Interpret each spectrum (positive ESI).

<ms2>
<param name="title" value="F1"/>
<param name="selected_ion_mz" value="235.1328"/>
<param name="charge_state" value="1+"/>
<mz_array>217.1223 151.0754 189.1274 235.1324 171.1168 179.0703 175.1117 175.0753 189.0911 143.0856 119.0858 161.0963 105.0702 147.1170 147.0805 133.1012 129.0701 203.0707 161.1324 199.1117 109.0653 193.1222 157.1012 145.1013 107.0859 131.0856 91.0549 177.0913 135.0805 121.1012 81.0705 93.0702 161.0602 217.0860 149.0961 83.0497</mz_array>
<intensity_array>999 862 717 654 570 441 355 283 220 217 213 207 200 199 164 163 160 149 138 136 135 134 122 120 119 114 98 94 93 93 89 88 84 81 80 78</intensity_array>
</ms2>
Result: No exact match. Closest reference: Terrecyclic Acid, C=C1C(=O)CC2C3CCC(C(=O)O)C12CC3(C)C ([M+H]+ 249.1485), shifted by -14.0157 (-CH2). Formula C14H18O3, [M+H]+. Most simply one CH2 fewer (demethylated form or lower homolog), position undetermined. The scaffold is a hypothesis. RT = 7.5 min.
Peak assignments: 81.0705: C6H9+; 91.0549: C7H7+; 93.0702: C7H9+; 105.0702: C8H9+; 107.0859: C8H11+; 109.0653: C7H9O+; 119.0858: C9H11+; 121.1012: C9H13+; 129.0701: C10H9+; 131.0856: C10H11+; 143.0856: C11H11+ (loss of C3H8O3); 147.0805: C10H11O+ (loss of C4H8O2); 147.1170: C11H15+ (loss of C3H4O3); 151.0754: C9H11O2+ (loss of C5H8O); 157.1012: C12H13+ (loss of C2H6O3); 161.0602: C10H9O2+ (loss of C4H10O); 161.0963: C11H13O+ (loss of C3H6O2); 161.1324: C12H17+ (loss of C2H2O3); 171.1168: C13H15+ (loss of CH2O2 + H2O); 175.0753: C11H11O2+ (loss of C3H8O); 175.1117: C12H15O+ (loss of C2H4O2); 177.0913: C11H13O2+ (loss of C3H6O); 179.0703: C10H11O3+ (loss of C4H8); 189.1274: C13H17O+ (loss of CH2O2); 193.1222: C12H17O2+ (loss of C2H2O); 199.1117: C14H15O+ (loss of 2 H2O); 217.1223: C14H17O2+ (loss of H2O); 235.1324: precursor

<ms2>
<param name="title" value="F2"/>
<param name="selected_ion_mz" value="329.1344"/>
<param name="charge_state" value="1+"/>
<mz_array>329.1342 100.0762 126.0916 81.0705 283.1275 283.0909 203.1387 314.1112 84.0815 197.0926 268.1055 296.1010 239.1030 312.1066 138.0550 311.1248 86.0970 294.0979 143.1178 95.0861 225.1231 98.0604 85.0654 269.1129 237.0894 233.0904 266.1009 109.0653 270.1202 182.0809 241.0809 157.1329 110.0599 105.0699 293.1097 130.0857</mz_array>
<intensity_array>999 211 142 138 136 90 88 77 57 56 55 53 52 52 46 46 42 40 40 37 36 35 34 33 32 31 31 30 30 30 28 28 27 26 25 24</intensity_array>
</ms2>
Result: Ion C14H21N2O7+, likely [M+H]+ of C14H20N2O7; structure open. Estimated probability 0.74. RT = 0.6 min.
Peak assignments: 81.0705: C6H9+; 84.0815: C5H10N+; 85.0654: C5H9O+; 86.0970: C5H12N+; 95.0861: C7H11+; 98.0604: C5H8NO+; 100.0762: C5H10NO+; 105.0699: C8H9+; 109.0653: C7H9O+; 110.0599: C6H8NO+; 126.0916: C7H12NO+; 130.0857: C6H12NO2+; 138.0550: C7H8NO2+; 143.1178: C7H15N2O+; 182.0809: C9H12NO3+; 197.0926: C9H13N2O3+; 225.1231: C11H17N2O3+; 239.1030: C11H15N2O4+ (loss of C3H6O3); 268.1055: C12H16N2O5+•; 269.1129: C12H17N2O5+ (loss of C2H4O2); 294.0979: C14H16NO6+ (loss of H2O + NH3); 296.1010: C13H16N2O6+•; 311.1248: C14H19N2O6+ (loss of H2O); 314.1112: C13H18N2O7+•; 329.1342: precursor
Ranked candidates for C14H20N2O7 [M+H]+: CC=C(NC1=C(OC)C(=NCC(=O)O)CC(O)(CO)C1)C(=O)O (0.10); something else (0.90)

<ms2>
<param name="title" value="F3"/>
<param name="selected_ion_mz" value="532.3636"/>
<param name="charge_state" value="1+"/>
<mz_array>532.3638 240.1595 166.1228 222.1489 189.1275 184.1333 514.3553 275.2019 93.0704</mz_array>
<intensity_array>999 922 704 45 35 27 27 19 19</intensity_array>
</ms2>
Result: Best ion formula, uncertain: C31H50NO6+. Estimated probability 0.61. RT = 6.5 min.
Peak assignments: 166.1228: C10H16NO+; 222.1489: C13H20NO2+; 240.1595: C13H22NO3+; 532.3638: precursor

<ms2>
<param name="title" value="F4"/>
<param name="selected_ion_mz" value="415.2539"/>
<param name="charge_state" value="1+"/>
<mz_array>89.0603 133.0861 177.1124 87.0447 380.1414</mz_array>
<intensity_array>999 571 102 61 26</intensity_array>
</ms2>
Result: Level 3: C18H38O10 | [M+H]+ | Nonaethylene glycol or isomer | OCCOCCOCCOCCOCCOCCOCCOCCOCCO. RT = 3.8 min.
Peak assignments: 87.0447: C4H7O2+; 89.0603: C4H9O2+; 177.1124: C8H17O4+

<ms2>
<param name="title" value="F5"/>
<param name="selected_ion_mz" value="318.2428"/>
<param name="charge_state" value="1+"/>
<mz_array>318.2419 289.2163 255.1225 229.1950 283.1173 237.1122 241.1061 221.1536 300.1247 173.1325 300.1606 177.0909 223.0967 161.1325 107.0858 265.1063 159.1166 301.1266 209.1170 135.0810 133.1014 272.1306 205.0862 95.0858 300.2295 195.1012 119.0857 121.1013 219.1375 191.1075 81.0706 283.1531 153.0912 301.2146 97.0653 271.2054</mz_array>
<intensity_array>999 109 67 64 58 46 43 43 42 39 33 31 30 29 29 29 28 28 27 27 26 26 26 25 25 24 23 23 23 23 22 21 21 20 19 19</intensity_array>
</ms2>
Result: The ion is C20H32NO2+. Estimated probability 0.99. RT = 5.4 min.
Peak assignments: 81.0706: C6H9+; 95.0858: C7H11+; 97.0653: C6H9O+; 107.0858: C8H11+; 119.0857: C9H11+; 121.1013: C9H13+; 135.0810: C9H11O+; 153.0912: C9H13O2+; 159.1166: C12H15+; 161.1325: C12H17+; 173.1325: C13H17+; 177.0909: C11H13O2+; 191.1075: C12H15O2+; 221.1536: C14H21O2+ (loss of C6H11N); 229.1950: C17H25+ (loss of C3H7NO2); 271.2054: C19H27O+ (loss of CH5NO); 289.2163: C19H29O2+ (loss of CH3N); 318.2419: precursor

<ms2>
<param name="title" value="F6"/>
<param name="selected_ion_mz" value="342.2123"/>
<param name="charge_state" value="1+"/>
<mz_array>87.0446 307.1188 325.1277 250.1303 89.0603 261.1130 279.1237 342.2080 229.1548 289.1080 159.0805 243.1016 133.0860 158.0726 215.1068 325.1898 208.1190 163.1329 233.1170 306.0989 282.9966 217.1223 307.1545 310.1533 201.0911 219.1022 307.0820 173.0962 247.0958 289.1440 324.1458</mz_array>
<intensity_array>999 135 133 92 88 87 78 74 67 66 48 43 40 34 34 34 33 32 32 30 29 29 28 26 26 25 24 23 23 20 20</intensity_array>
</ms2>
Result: Ion C14H32NO8+, likely [M+NH4]+ of C14H28O8; structure open. Estimated probability 0.97. RT = 4.1 min.
Peak assignments: 87.0446: C4H7O2+; 89.0603: C4H9O2+; 159.0805: C11H11O+

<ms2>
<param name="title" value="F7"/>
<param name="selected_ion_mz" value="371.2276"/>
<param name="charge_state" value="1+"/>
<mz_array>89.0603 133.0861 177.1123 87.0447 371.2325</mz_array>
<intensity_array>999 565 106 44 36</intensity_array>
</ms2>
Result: The ion is C16H35O9+. Likely class: Organooxygen compounds. Estimated probability 0.99. RT = 3.6 min.
Peak assignments: 87.0447: C4H7O2+; 89.0603: C4H9O2+; 177.1123: C8H17O4+; 371.2325: precursor

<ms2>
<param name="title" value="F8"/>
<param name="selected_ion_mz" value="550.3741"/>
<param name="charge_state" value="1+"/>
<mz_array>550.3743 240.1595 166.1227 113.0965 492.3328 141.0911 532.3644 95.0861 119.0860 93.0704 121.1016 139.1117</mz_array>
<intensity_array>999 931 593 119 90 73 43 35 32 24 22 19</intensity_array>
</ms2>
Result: Best ion formula, uncertain: C31H52NO7+. Estimated probability 0.77. RT = 7.3 min.
Peak assignments: 113.0965: C7H13O+; 141.0911: C8H13O2+; 166.1227: C10H16NO+; 240.1595: C13H22NO3+; 492.3328: C28H46NO6+ (loss of C3H6O); 532.3644: C31H50NO6+ (loss of H2O); 550.3743: precursor

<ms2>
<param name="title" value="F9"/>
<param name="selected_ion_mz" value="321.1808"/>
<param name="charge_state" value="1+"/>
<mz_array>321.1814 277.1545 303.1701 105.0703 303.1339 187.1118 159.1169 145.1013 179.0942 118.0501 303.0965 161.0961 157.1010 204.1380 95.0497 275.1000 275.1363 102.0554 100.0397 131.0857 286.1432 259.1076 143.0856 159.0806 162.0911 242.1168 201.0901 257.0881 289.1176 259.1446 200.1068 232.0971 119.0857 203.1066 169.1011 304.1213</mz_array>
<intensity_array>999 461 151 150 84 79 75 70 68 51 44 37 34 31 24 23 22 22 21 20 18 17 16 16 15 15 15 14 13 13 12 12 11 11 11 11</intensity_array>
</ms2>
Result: Best ion formula, uncertain: C17H25N2O4+. Estimated probability 0.88. RT = 2.2 min.
Peak assignments: 95.0497: C6H7O+; 100.0397: C4H6NO2+; 102.0554: C4H8NO2+; 105.0703: C8H9+; 118.0501: C4H8NO3+; 131.0857: C10H11+; 157.1010: C12H13+; 159.1169: C12H15+; 161.0961: C11H13O+; 179.0942: C10H13NO2+•; 187.1118: C13H15O+; 204.1380: C13H18NO+; 277.1545: C15H21N2O3+ (loss of C2H4O); 303.1701: C17H23N2O3+ (loss of H2O); 321.1814: precursor

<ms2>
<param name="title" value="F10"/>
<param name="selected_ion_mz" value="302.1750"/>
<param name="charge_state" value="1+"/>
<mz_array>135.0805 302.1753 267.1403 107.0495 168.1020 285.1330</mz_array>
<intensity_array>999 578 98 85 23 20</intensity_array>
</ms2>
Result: The ion is C18H24NO3+. Likely class: Benzene and substituted derivatives. Estimated probability 1.00. RT = 5.9 min.
Peak assignments: 107.0495: C7H7O+; 135.0805: C9H11O+; 302.1753: precursor

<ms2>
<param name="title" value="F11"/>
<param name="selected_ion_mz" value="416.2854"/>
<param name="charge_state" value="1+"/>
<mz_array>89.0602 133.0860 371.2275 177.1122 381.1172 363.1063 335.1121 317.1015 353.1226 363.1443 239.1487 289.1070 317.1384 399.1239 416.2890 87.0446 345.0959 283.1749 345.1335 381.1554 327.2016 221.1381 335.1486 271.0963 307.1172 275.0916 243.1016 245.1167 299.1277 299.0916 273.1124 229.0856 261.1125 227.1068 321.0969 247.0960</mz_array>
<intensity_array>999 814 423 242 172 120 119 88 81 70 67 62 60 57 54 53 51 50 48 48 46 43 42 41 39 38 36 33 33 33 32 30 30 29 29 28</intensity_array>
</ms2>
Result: Ion C18H42NO9+, likely [M+NH4]+ of C18H38O9; structure open. Estimated probability 0.96. RT = 3.6 min.
Peak assignments: 87.0446: C4H7O2+; 89.0602: C4H9O2+; 177.1122: C8H17O4+; 221.1381: C10H21O5+; 239.1487: C10H23O6+; 283.1749: C12H27O7+; 327.2016: C14H31O8+ (loss of C4H11NO); 371.2275: C16H35O9+ (loss of C2H7N); 416.2890: precursor

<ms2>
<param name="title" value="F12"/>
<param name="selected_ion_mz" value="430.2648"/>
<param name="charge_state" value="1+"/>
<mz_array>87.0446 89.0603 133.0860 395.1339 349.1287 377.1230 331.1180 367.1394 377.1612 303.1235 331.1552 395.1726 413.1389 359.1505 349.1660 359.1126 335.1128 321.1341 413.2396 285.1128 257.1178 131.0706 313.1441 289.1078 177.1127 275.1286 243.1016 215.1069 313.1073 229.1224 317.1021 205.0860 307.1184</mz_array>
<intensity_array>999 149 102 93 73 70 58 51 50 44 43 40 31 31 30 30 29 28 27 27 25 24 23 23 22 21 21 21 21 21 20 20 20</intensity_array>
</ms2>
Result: Ion C18H40NO10+, likely [M+NH4]+ of C18H36O10; structure open. Estimated probability 0.96. RT = 4.6 min.
Peak assignments: 87.0446: C4H7O2+; 89.0603: C4H9O2+
Ranked candidates for C18H36O10 [M+NH4]+: CC(=O)OCCOCCOCCOCCOCCOCCOCCOCCO (in silico) (0.10); COC(=O)CCOCCOCCOCCOCCOCCOCCOCCO (0.03); OCCOCCOCCOCCOC=COCCOCCOCCOCCO (in silico) (0.03); something else (0.84)

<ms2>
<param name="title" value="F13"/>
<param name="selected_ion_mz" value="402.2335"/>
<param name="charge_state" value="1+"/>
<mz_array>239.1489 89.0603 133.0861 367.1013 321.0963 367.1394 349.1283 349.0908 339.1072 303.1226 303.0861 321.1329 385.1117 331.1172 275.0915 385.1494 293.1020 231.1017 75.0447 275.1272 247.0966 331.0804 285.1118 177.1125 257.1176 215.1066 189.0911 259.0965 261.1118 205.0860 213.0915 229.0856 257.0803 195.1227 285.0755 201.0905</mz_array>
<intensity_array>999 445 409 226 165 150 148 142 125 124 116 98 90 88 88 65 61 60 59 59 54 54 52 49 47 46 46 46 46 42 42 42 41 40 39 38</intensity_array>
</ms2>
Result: Ion C16H36NO10+, likely [M+NH4]+ of C16H32O10; structure open. Estimated probability 0.96. RT = 3.1 min.
Peak assignments: 75.0447: C3H7O2+; 89.0603: C4H9O2+; 177.1125: C8H17O4+; 189.0911: C12H13O2+; 195.1227: C8H19O5+; 205.0860: C12H13O3+; 213.0915: C14H13O2+; 215.1066: C14H15O2+; 239.1489: C10H23O6+

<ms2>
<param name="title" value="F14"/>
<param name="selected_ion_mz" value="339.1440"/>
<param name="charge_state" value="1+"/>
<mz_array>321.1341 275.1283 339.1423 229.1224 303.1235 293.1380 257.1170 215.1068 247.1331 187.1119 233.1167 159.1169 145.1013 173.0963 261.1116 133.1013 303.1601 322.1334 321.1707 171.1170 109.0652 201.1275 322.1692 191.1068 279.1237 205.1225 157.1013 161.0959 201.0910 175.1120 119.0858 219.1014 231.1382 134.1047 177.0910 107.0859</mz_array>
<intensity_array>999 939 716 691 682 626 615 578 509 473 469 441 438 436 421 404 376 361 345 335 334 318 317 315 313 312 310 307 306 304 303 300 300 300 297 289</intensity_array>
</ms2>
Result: No confident match or formula. RT = 5.1 min

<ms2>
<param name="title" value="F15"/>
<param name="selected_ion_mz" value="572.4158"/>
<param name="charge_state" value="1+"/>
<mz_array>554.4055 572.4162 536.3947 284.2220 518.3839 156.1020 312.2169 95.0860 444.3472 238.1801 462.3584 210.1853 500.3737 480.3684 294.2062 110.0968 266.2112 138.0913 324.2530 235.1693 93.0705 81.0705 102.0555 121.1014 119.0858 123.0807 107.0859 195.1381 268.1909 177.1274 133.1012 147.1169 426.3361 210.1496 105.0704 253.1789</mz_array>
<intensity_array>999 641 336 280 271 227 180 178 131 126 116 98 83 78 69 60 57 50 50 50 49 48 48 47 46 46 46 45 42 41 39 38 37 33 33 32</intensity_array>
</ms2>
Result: Ion C31H58NO8+, likely [M+H]+ of C31H57NO8; structure open. Estimated probability 0.80. RT = 7.1 min.
Peak assignments: 81.0705: C6H9+; 93.0705: C7H9+; 95.0860: C7H11+; 102.0555: C4H8NO2+; 107.0859: C8H11+; 110.0968: C7H12N+; 119.0858: C9H11+; 121.1014: C9H13+; 123.0807: C8H11O+; 138.0913: C8H12NO+; 156.1020: C8H14NO2+; 177.1274: C12H17O+; 195.1381: C12H19O2+; 210.1853: C13H24NO+; 235.1693: C15H23O2+; 238.1801: C14H24NO2+; 266.2112: C16H28NO2+; 268.1909: C15H26NO3+; 284.2220: C16H30NO3+; 294.2062: C17H28NO3+; 312.2169: C17H30NO4+; 444.3472: C28H46NO3+; 462.3584: C28H48NO4+; 480.3684: C28H50NO5+ (loss of C3H8O3); 500.3737: C31H50NO4+ (loss of H8O4); 518.3839: C31H52NO5+ (loss of 3 H2O); 536.3947: C31H54NO6+ (loss of 2 H2O); 554.4055: C31H56NO7+ (loss of H2O); 572.4162: precursor

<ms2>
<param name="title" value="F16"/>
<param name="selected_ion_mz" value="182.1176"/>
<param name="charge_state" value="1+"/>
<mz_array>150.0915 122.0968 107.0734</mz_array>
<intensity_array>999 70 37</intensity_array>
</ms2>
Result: Ion C10H16NO2+, likely [M+H]+ of C10H15NO2; structure open. Likely class: Pyridines and derivatives. Estimated probability 0.93. RT = 7.0 min.
Peak assignments: 122.0968: C8H12N+ (loss of C2H4O2); 150.0915: C9H12NO+ (loss of CH4O)

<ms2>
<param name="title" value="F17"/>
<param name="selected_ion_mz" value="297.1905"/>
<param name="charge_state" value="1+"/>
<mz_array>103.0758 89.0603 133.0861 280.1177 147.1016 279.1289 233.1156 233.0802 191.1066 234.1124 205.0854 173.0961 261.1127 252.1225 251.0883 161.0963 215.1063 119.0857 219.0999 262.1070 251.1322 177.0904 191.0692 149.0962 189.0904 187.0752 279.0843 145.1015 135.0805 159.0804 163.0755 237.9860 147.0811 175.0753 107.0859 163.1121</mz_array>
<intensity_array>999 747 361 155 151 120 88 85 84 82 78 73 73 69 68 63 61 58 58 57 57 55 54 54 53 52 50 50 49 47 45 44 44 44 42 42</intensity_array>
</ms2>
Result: Ion C13H29O7+, likely [M+H]+ of C13H28O7; structure open. Estimated probability 0.98. RT = 3.7 min.
Peak assignments: 89.0603: C4H9O2+; 103.0758: C5H11O2+; 107.0859: C8H11+; 119.0857: C9H11+; 135.0805: C9H11O+; 147.0811: C10H11O+; 147.1016: C7H15O3+; 149.0962: C10H13O+; 159.0804: C11H11O+; 161.0963: C11H13O+; 163.0755: C10H11O2+; 163.1121: C11H15O+
Ranked candidates for C13H28O7 [M+H]+: hexaethylene glycol monomethyl ether, COCCOCCOCCOCCOCCOCCO (0.46); something else (0.54)

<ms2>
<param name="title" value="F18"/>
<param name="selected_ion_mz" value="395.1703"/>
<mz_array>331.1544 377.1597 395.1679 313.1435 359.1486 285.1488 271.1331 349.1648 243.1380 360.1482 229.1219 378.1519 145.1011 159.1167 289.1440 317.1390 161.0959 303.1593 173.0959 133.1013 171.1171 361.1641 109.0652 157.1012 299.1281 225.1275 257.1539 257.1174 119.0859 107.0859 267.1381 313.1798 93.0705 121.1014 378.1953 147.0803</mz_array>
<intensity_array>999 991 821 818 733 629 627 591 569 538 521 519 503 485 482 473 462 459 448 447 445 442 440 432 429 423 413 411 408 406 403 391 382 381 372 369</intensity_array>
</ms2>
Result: No annotation. RT = 6.0 min

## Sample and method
Source given for the study: environmental samples
Acquired on: Q Exactive
Preparation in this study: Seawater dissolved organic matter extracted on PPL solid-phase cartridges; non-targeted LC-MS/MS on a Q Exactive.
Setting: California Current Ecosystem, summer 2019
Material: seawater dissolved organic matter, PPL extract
Extract: PPL solid-phase extraction
Title: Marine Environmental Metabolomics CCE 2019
